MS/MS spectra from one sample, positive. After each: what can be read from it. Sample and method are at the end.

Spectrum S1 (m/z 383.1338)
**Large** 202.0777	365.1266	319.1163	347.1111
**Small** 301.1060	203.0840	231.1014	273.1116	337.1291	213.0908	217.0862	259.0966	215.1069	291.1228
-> Composition C18H23O9+; not identified further. This ion alone may not settle the call. (p = 0.93). RT = 3.3 min

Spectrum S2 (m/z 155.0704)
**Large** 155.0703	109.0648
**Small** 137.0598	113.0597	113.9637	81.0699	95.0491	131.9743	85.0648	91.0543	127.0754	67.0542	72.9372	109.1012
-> Fragment formulas: 137.0598 C8H9O2+, 113.0597 C6H9O2+, 109.0648 C7H9O+, 95.0491 C6H7O+, 85.0648 C5H9O+, 81.0699 C6H9+. Composition C8H11O3+; not identified further. (p = 0.99). RT = 3.3 min

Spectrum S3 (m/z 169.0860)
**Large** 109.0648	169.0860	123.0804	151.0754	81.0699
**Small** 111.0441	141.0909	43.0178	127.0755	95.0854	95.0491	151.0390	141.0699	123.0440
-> Main product ions: 151.0754 C9H11O2+, 127.0755 C7H11O2+, 111.0441 C6H7O2+, 109.0648 C7H9O+, 95.0491 C6H7O+, 81.0699 C6H9+. Level 3: related to the [M+H-H2O]+ ion of 3-hydroxy-4,6-nonadienoic acid, CCC=CC=CC(O)CC(=O)O, with +O (+15.9949 Da). Ion formula C9H13O3+. The link is tentative. RT = 3.3 min

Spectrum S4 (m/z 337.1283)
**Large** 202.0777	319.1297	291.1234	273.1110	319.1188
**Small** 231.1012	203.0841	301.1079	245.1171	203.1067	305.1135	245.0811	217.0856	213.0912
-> Main product ions: 301.1079 C17H17O5+, 291.1234 C16H19O5+, 231.1012 C14H15O3+. Composition C17H21O7+; not identified further. (p = 0.99). RT = 3.5 min

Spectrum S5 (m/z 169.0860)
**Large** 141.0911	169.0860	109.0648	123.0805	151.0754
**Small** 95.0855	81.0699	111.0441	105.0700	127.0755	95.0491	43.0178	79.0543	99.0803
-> Peaks explained: 151.0754 C9H11O2+, 141.0911 C8H13O2+, 109.0648 C7H9O+. Ion C9H13O3+, likely [M+H]+ of C9H12O3; structure open. (p = 0.81). RT = 3.4 min.
Candidates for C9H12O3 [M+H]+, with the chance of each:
  3-methyl-2-(3-oxobutyl)-2H-furan-5-one, CC(=O)CCC1OC(=O)C=C1C (0.11)
  3,5-dimethyl-5-(2-oxopropyl)furan-2-one, CC(=O)CC1(C)C=C(C)C(=O)O1 (0.04)
  8-oxaspiro[4.5]decane-7,9-dione, O=C1CC2(CCCC2)CC(=O)O1 (0.03)
  none of these (0.82)

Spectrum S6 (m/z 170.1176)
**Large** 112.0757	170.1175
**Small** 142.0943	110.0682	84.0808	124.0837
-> Composition C9H16NO2+; not identified further. (p = 1.00). RT = 3.4 min

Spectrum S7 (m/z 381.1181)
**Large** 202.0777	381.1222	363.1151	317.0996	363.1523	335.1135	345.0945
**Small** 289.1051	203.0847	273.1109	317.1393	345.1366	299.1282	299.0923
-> Unknown. RT = 3.2 min

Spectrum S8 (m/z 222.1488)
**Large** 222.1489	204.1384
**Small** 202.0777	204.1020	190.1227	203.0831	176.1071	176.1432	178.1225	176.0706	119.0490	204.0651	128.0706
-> Main product ions: 204.1384 C13H18NO+, 190.1227 C12H16NO+, 176.1071 C11H14NO+. Composition C13H20NO2+; not identified further. (p = 0.98). RT = 3.5 min

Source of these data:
Listed for the study as a whole: Synechococcus, environmental samples
Instrument: Orbitrap Exploris 480
Sample: material: DOM extract with high algal extract (45 ug); method: Pos mode, MS2, Orbitrap Exploris 480, C18
Data set: DOM Interlab Ring Trial LCMS - Lab 26
Keywords: LCMS, DOM, Algal, Interlab
Accession: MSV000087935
